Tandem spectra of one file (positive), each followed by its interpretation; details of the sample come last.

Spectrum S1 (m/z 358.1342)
LARGE, over 25%: 305.0872 [C12H17O9+]; 287.0766 [C12H15O8+]; 145.0495 [C6H9O4+]; 127.0393 [C6H7O3+]; 109.0288 [C6H5O2+]; 97.0289 [C5H5O2+]; 85.0290 [C4H5O2+]
MEDIUM, 5 to 25%: 306.7240; 269.0663 [C12H13O7+]; 241.0708 [C11H13O6+]; 173.0453 [C7H9O5+]; 161.0449 [C6H9O5+]; 133.0501 [C5H9O4+]; 125.0238 [C6H5O3+]; 115.0400 [C5H7O3+]; 113.0239 [C5H5O3+]; 99.0448 [C5H7O2+]; 81.0344 [C5H5O+]
Interpretation: C12H24NO11+; most likely C12H20O11 as [M+NH4]+. No structure assigned. Confidence 0.98. Observed at 1.0 min.

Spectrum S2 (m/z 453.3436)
LARGE, over 25%: 453.3434 [C24H45N4O4+ precursor]; 435.3326 [C24H43N4O3+]; 209.1649 [C12H21N2O+]
MEDIUM, 5 to 25%: 336.2287 [C18H30N3O3+]; 226.1911 [C12H24N3O+]; 210.1489 [C12H20NO2+]; 182.1545 [C11H20NO+]; 100.1125 [C6H14N+]
SMALL, up to 5%: 417.3217 [C24H41N4O2+]; 326.2800 [C18H36N3O2+]; 306.1629; 306.1330; 306.0884; 227.1760 [C12H23N2O2+]; 227.0327; 139.0866 [C7H11N2O+]; 128.0705 [C6H10NO2+]; 111.0440 [C6H7O2+]
Interpretation: Ion formula C24H45N4O4+; adduct and structure open. Class: Lactams. Confidence 1.00. Observed at 5.1 min.

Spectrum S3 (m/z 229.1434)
LARGE, over 25%: 229.1436 [C12H21O4+ precursor]; 175.1118 [C12H15O+]; 165.1275 [C11H17O+]; 147.1169 [C11H15+]
MEDIUM, 5 to 25%: 211.1336; 193.1227 [C12H17O2+]; 157.1015 [C12H13+]; 133.1014 [C10H13+]; 123.1171 [C9H15+]; 121.1013 [C9H13+]; 119.0858 [C9H11+]; 107.0859 [C8H11+]; 105.0703 [C8H9+]; 95.0860 [C7H11+]; 91.0547 [C7H7+]; 81.0705 [C6H9+]; 79.0549 [C6H7+]
SMALL, up to 5%: 97.0650 [C6H9O+]
Interpretation: Tentative: FA 12:2;O2 (C12H20O4, [M+H]+). Observed at 5.5 min.

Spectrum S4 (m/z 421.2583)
LARGE, over 25%: 421.2592 [C24H37O6+ precursor]; 403.2476 [C24H35O5+]; 385.2371 [C24H33O4+]; 367.2267 [C24H31O3+]; 349.2142
MEDIUM, 5 to 25%: 357.2432 [C23H33O3+]; 339.2322 [C23H31O2+]; 325.1804 [C21H25O3+]; 321.2212 [C23H29O+]; 306.1356; 306.1067; 306.0706; 303.2105 [C23H27+]; 239.1425; 227.1437 [C16H19O+]; 159.0805 [C11H11O+]; 145.1010 [C11H13+]; 95.0861 [C7H11+]
Interpretation: C24H37O6+; most likely C24H36O6 as [M+H]+. No structure assigned. Class: Steroids and steroid derivatives. Confidence 0.91. Observed at 6.0 min.

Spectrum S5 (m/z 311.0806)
LARGE, over 25%: 311.0806 [C12H15N4O4S+ precursor]; 156.0767 [C6H10N3O2+ from *Nc1cc(OC)nc(OC)n1]; 156.0113 [C6H6NO2S+ from *S(=O)(=O)c1ccc(N)cc1]; 108.0447 [C6H6NO+]
MEDIUM, 5 to 25%: 245.1031 [C12H13N4O2+]; 218.0229 [C6H8N3O4S+ from *S(=O)(=O)Nc1cc(OC)nc(OC)n1]; 92.0500 [C6H6N+ from *c1ccc(N)cc1]
SMALL, up to 5%: 230.0798; 173.0582; 155.0688; 154.0611 [C6H8N3O2+ from *Nc1cc(OC)nc(OC)n1]; 127.0504 [C5H7N2O2+]; 110.0603 [C6H8NO+]
Interpretation: [M+H]+ of Sulfadimethoxine (C12H14N4O4S); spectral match. COc1cc(NS(=O)(=O)c2ccc(N)cc2)nc(OC)n1. Observed at 6.1 min.

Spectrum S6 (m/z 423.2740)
LARGE, over 25%: 405.2657 [C24H37O5+]; 387.2533 [C24H35O4+]; 369.2426 [C24H33O3+]; 357.2414; 351.2321 [C24H31O2+]; 341.2481 [C23H33O2+]
MEDIUM, 5 to 25%: 423.2769 [C24H39O6+ precursor]; 339.2329 [C23H31O2+]; 333.2204; 306.2253; 306.1847 [C18H26O4+•]; 269.1552; 251.1804; 223.1484 [C17H19+]; 185.1325 [C14H17+]; 157.1025 [C12H13+]; 147.1171 [C11H15+]; 145.1013 [C11H13+]
Interpretation: C24H39O6+; most likely C24H38O6 as [M+H]+. No structure assigned. Class: Steroids and steroid derivatives. Confidence 0.88. Observed at 6.3 min.
Possible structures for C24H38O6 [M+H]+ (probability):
CC(CCC(=O)O)C1CCC2C3C(O)CC4CC(O)CCC4(C)C3C(=O)C(O)C12C, p=0.17
CC(CCC(=O)O)C1CCC2C3C(=O)C(O)C4CC(O)CCC4(C)C3CC(O)C12C, p=0.13
none of these, p=0.70

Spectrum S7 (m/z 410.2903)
LARGE, over 25%: 357.2426 [C23H33O3+]; 339.2318 [C23H31O2+]; 321.2214 [C23H29O+]; 257.1536
MEDIUM, 5 to 25%: 375.2524 [C23H35O4+]; 303.2097; 283.1700; 277.1949 [C21H25+]; 271.1685; 239.1427; 231.1373; 221.1329 [C17H17+]; 213.1278 [C15H17O+]; 195.1171 [C15H15+]; 171.1167 [C13H15+]
SMALL, up to 5%: 306.1917; 229.1227; 197.1325 [C15H17+]
Interpretation: C23H40NO5+; most likely C23H36O5 as [M+NH4]+. No structure assigned. Class: Steroids and steroid derivatives. Confidence 0.98. Observed at 6.5 min.
Possible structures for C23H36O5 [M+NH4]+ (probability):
CC(CC(=O)O)C1CCC2C3C(=O)CC4CC(O)CCC4(C)C3CC(O)C12C, p=0.48
CC12CCC(O)CC1CC(=O)C1C2CC(O)C2(C)C(CCCC(=O)O)CCC12, p=0.05
CC(CCC(=O)O)C1CCC2C3C(O)CC4CC(O)CCC4(C)C3CC3OC312, p=0.04
none of these, p=0.43

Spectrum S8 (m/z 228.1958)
LARGE, over 25%: 175.1484 [C13H19+]; 109.1017 [C8H13+]; 95.0861 [C7H11+]; 83.0861 [C6H11+]; 81.0705 [C6H9+]
MEDIUM, 5 to 25%: 228.1952 [C13H26NO2+ precursor]; 211.1695 [C13H23O2+]; 193.1587 [C13H21O+]; 151.1483 [C11H19+]; 149.1324 [C11H17+]; 147.1170 [C11H15+]; 133.1015 [C10H13+]; 123.1169 [C9H15+]; 119.0856 [C9H11+]; 111.0809 [C7H11O+]; 107.0859 [C8H11+]; 97.1018 [C7H13+]; 93.0706 [C7H9+]
Interpretation: Ion formula C13H26NO2+; adduct and structure open. Class: Fatty Acyls. Confidence 1.00. Observed at 7.1 min.

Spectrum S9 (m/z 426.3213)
LARGE, over 25%: 373.2737 [C24H37O3+]; 355.2632 [C24H35O2+]
MEDIUM, 5 to 25%: 337.2522 [C24H33O+]; 319.2425; 213.1632; 159.1172 [C12H15+]
SMALL, up to 5%: 309.2578; 306.1940; 255.2112; 247.1698; 245.1541; 241.1958; 227.1799 [C17H23+]; 161.1326 [C12H17+]; 147.1172 [C11H15+]; 145.1014 [C11H13+]; 133.1015 [C10H13+]; 105.0702 [C8H9+]
Interpretation: C24H40O5, seen as [M+NH4]+. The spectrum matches cholic acid, CC(CCC(=O)O)C1CCC2C3C(O)CC4CC(O)CCC4(C)C3CC(O)C12C (MSI level 2). (Steroids and steroid derivatives). Observed at 7.1 min.

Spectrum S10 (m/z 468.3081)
LARGE, over 25%: 184.0734 [C5H15NO4P+]; 104.1074 [C5H14NO+]
MEDIUM, 5 to 25%: 468.3084 [C22H47NO7P+ precursor]; 450.2977 [C22H45NO6P+]; 124.9997 [C2H6O4P+]; 86.0970 [C5H12N+]
SMALL, up to 5%: 285.2423
Interpretation: Lipid: LPC 14:0 (C22H46NO7P, [M+H]+). Observed at 7.4 min.

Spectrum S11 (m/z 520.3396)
LARGE, over 25%: 184.0734 [C5H15NO4P+]; 104.1074 [C5H14NO+]
MEDIUM, 5 to 25%: 520.3412 [C26H51NO7P+ precursor]; 502.3283 [C26H49NO6P+]; 124.9999 [C2H6O4P+]; 86.0970 [C5H12N+]
Interpretation: Fragments are those of a lysophosphatidylcholine. Mass fits LPC 18:2, C26H50NO7P, as [M+H]+. Double-bond position and branching are not determined. Observed at 7.5 min.

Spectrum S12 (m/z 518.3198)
LARGE, over 25%: 459.2483 [C21H41NaO7P+]; 104.1074 [C5H14NO+]
MEDIUM, 5 to 25%: 518.3208 [C24H50NNaO7P+ precursor]; 313.2740 [C19H37O3+]; 146.9817 [C2H5NaO4P+]; 86.0971 [C5H12N+]
Interpretation: [M+Na]+ of LPC 16:0, C24H50NO7P; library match, given at the level the spectrum supports. The spectrum gives chain length, not branching or attachment site. Observed at 7.7 min.

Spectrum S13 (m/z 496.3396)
LARGE, over 25%: 184.0733 [C5H15NO4P+]; 104.1073 [C5H14NO+]
MEDIUM, 5 to 25%: 496.3396 [C24H51NO7P+ precursor]; 478.3289 [C24H49NO6P+]; 124.9999 [C2H6O4P+]; 86.0970 [C5H12N+]
Interpretation: [M+H]+ of LPC 16:0, C24H50NO7P (rule-based lipid annotation). Observed at 7.7 min.

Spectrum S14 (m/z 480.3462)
LARGE, over 25%: 480.3448 [C24H51NO6P+ precursor]; 184.0734 [C5H15NO4P+]; 124.9999 [C2H6O4P+]; 104.1074 [C5H14NO+]; 86.0970 [C5H12N+]
MEDIUM, 5 to 25%: 240.0997 [C8H19NO5P+]; 181.0260 [C5H10O5P+]
SMALL, up to 5%: 339.2901 [C21H39O3+]
Interpretation: C24H51NO6P+; most likely C24H50NO6P as [M+H]+. No structure assigned. Class: Glycerophospholipids. Confidence 0.96. Observed at 7.8 min.

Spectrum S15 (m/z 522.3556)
LARGE, over 25%: 184.0733 [C5H15NO4P+]; 104.1074 [C5H14NO+]
MEDIUM, 5 to 25%: 522.3557 [C26H53NO7P+ precursor]; 504.3448 [C26H51NO6P+]; 125.0000 [C2H6O4P+]; 86.0970 [C5H12N+]
Interpretation: Fragments are those of a lysophosphatidylcholine. Mass fits LPC 18:1, C26H52NO7P, as [M+H]+. Observed at 7.8 min.

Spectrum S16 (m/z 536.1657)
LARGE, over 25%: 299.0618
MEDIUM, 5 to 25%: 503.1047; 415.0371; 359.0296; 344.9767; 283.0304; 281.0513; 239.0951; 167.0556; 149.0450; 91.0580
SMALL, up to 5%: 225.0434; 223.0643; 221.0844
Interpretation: Unassigned. Observed at 7.8 min.

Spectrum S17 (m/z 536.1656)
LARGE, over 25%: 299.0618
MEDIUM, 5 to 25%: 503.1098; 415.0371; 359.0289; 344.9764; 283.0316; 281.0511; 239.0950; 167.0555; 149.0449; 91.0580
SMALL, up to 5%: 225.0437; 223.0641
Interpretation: No confident match or formula. Observed at 7.9 min.

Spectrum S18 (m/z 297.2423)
LARGE, over 25%: 279.2315 [C18H31O2+]; 233.2270 [C17H29+]; 183.1379 [C11H19O2+]; 153.1275 [C10H17O+]; 135.1171 [C10H15+]; 121.1015 [C9H13+]; 109.1016 [C8H13+]; 107.0861 [C8H11+]; 95.0861 [C7H11+]; 93.0706 [C7H9+]; 81.0706 [C6H9+]
MEDIUM, 5 to 25%: 261.2221 [C18H29O+]; 251.2376 [C17H31O+]; 243.2118 [C18H27+]; 169.1225 [C10H17O2+]; 123.1177 [C9H15+]; 83.0863 [C6H11+]; 79.0551 [C6H7+]
Interpretation: Ion formula C18H33O3+; adduct and structure open. Confidence 1.00. Observed at 8.0 min.

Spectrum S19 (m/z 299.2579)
LARGE, over 25%: 299.2585 [C18H35O3+ precursor]; 263.2369 [C18H31O+]; 253.2531; 245.2266 [C18H29+]; 141.1275 [C9H17O+]; 133.1014 [C10H13+]; 123.1171 [C9H15+]; 121.1015 [C9H13+]; 111.1174 [C8H15+]; 109.1016 [C8H13+]; 107.0859 [C8H11+]; 97.1017 [C7H13+]; 95.0860 [C7H11+]; 83.0861 [C6H11+]; 81.0705 [C6H9+]
MEDIUM, 5 to 25%: 281.2483 [C18H33O2+]; 135.1168 [C10H15+]; 119.0861 [C9H11+]
Interpretation: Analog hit: FA 18:2 | [M+H]+ | delta +18.0106 | +H2O. Ion formula C18H35O3+. Most simply water added: a hydrated form, or a less dehydrated ion of the same compound, position undetermined. Treat the relationship as a lead only. Observed at 8.0 min.

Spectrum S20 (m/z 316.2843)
LARGE, over 25%: 299.2580 [C18H35O3+]; 263.2369 [C18H31O+]; 245.2263 [C18H29+]; 141.1274 [C9H17O+]; 123.1171 [C9H15+]; 109.1015 [C8H13+]; 97.1017 [C7H13+]; 95.0860 [C7H11+]; 83.0862 [C6H11+]; 81.0705 [C6H9+]
MEDIUM, 5 to 25%: 281.2473 [C18H33O2+]; 253.2526 [C17H33O+]; 161.1324 [C12H17+]; 147.1167 [C11H15+]; 133.1014 [C10H13+]; 121.1015 [C9H13+]; 111.1172 [C8H15+]; 107.0859 [C8H11+]
Interpretation: Ion formula C18H38NO3+; adduct and structure open. Confidence 1.00. Observed at 8.1 min.

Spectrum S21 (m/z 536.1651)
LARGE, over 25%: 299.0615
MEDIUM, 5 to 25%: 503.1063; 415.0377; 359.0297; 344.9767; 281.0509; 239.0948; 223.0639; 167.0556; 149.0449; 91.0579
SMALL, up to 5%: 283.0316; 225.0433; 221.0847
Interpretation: No confident match or formula. Observed at 8.1 min.

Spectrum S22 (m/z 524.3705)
LARGE, over 25%: 524.3705 [C26H55NO7P+ precursor]; 184.0733 [C5H15NO4P+]; 104.1074 [C5H14NO+]
MEDIUM, 5 to 25%: 506.3606 [C26H53NO6P+]; 124.9997 [C2H6O4P+]; 86.0970 [C5H12N+]
Interpretation: Fragments are those of a lysophosphatidylcholine. Mass fits LPC 18:0, C26H54NO7P, as [M+H]+. Observed at 8.1 min.

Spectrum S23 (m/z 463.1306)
LARGE, over 25%: 299.0617 [C16H13NO3S+•]; 225.0429; 223.0637
MEDIUM, 5 to 25%: 360.0272; 359.0310 [C17H9F2N2O3S+]; 355.0715; 297.0826 [C20H10FN2+]; 285.0085 [C12H6F3NO2S+•]; 283.0312; 281.0514; 227.0229; 167.0560; 165.0910; 149.0452; 91.0580 [C4H11S+]
SMALL, up to 5%: 244.0623; 207.0314 [C5H10F3O3S+]
Interpretation: C23H25F3N2O5S, [M+H-2H2O]+, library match (level 2). SMILES CC1CN(c2ccc(OC(F)(F)F)cc2)CC(C)N1S(=O)(=O)c1cccc2c1CC(C(=O)O)C2. Observed at 8.1 min.

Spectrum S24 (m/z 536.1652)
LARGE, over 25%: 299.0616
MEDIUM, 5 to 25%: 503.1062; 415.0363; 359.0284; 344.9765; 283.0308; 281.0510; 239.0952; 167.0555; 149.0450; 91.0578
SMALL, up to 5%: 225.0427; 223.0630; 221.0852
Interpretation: Unassigned. Observed at 8.2 min.

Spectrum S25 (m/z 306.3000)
LARGE, over 25%: 107.0707 [C4H11O3+]; 89.0602; 85.1018 [C6H13+]
MEDIUM, 5 to 25%: 289.2734 [C17H37O3+]
SMALL, up to 5%: 113.1329 [C8H17+]; 99.1174
Interpretation: C17H40NO3+; most likely C17H36O3 as [M+NH4]+. No structure assigned. Confidence 0.94. Observed at 8.3 min.
Possible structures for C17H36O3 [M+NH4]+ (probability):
2-(2-tridecoxyethoxy)ethanol, CCCCCCCCCCCCCOCCOCCO, p=0.16
2-[2-(11-methyldodecoxy)ethoxy]ethanol, CC(C)CCCCCCCCCCOCCOCCO, p=0.08
CCC(C)CCCCCCCCCOCCOCCO (in silico), p=0.03
none of these, p=0.73

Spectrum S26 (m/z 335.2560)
LARGE, over 25%: 335.2554 [C19H36NaO3+ precursor]
MEDIUM, 5 to 25%: 303.2318 [C18H32NaO2+]; 105.0701 [C8H9+]; 95.0862 [C7H11+]; 93.0706 [C7H9+]; 81.0704 [C6H9+]
SMALL, up to 5%: 301.6776; 205.1588; 133.1016 [C10H13+]; 99.1347
Interpretation: Ion formula C19H36NaO3+; adduct and structure open. This ion alone may not settle the call. Confidence 0.97. Observed at 8.3 min.

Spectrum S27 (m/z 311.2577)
LARGE, over 25%: 279.2318 [C18H31O2+]; 183.1381 [C11H19O2+]; 169.1224 [C10H17O2+]; 123.1171 [C9H15+]; 109.1016 [C8H13+]; 95.0860 [C7H11+]; 81.0705 [C6H9+]
MEDIUM, 5 to 25%: 311.2555 [C19H35O3+ precursor]; 261.2219 [C18H29O+]; 251.2364 [C17H31O+]; 153.1275 [C10H17O+]; 141.1275 [C9H17O+]; 139.1116 [C9H15O+]; 135.1169 [C10H15+]; 127.1120 [C8H15O+]; 121.1015 [C9H13+]; 107.0858 [C8H11+]; 93.0704 [C7H9+]
Interpretation: Ion formula C19H35O3+; adduct and structure open. Confidence 1.00. Observed at 8.3 min.

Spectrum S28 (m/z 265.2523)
LARGE, over 25%: 265.2528 [C18H33O+ precursor]; 247.2423 [C18H31+]; 149.1328 [C11H17+]; 135.1170 [C10H15+]; 121.1012 [C9H13+]; 97.1018 [C7H13+]; 95.0860 [C7H11+]; 83.0863 [C6H11+]; 81.0706 [C6H9+]
MEDIUM, 5 to 25%: 185.9904; 177.1640 [C13H21+]; 163.1483 [C12H19+]; 123.1171 [C9H15+]; 111.1175 [C8H15+]; 109.1014 [C8H13+]; 107.0861 [C8H11+]; 93.0705 [C7H9+]; 79.0548 [C6H7+]
Interpretation: Ion formula C18H33O+; adduct and structure open. Class: Fatty Acyls. Confidence 1.00. Observed at 8.5 min.

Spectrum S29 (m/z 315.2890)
LARGE, over 25%: 265.2526 [C18H33O+]; 247.2420 [C18H31+]; 163.1480 [C12H19+]; 149.1326 [C11H17+]; 135.1169 [C10H15+]; 121.1015 [C9H13+]; 109.1015 [C8H13+]; 107.0859 [C8H11+]; 97.1017 [C7H13+]; 95.0860 [C7H11+]; 93.0703 [C7H9+]; 83.0861 [C6H11+]; 81.0705 [C6H9+]
MEDIUM, 5 to 25%: 297.2787 [C19H37O2+]; 125.0962 [C8H13O+]; 111.1171 [C8H15+]; 111.0806 [C7H11O+]; 97.0653 [C6H9O+]
Interpretation: C19H39O3+; most likely C19H38O3 as [M+H]+. No structure assigned. Class: Fatty Acyls. Confidence 0.97. Observed at 8.5 min.

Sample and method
Organism or sample type: Mus musculus
Mass spectrometer: Q Exactive
Study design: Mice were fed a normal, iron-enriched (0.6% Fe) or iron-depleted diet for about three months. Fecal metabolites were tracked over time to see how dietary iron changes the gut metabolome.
Health: healthy
Treatment: iron-enriched diet (0.6% Fe)
Extract: methanol-water (4:1)
Time: day 19
Material: feces
Method: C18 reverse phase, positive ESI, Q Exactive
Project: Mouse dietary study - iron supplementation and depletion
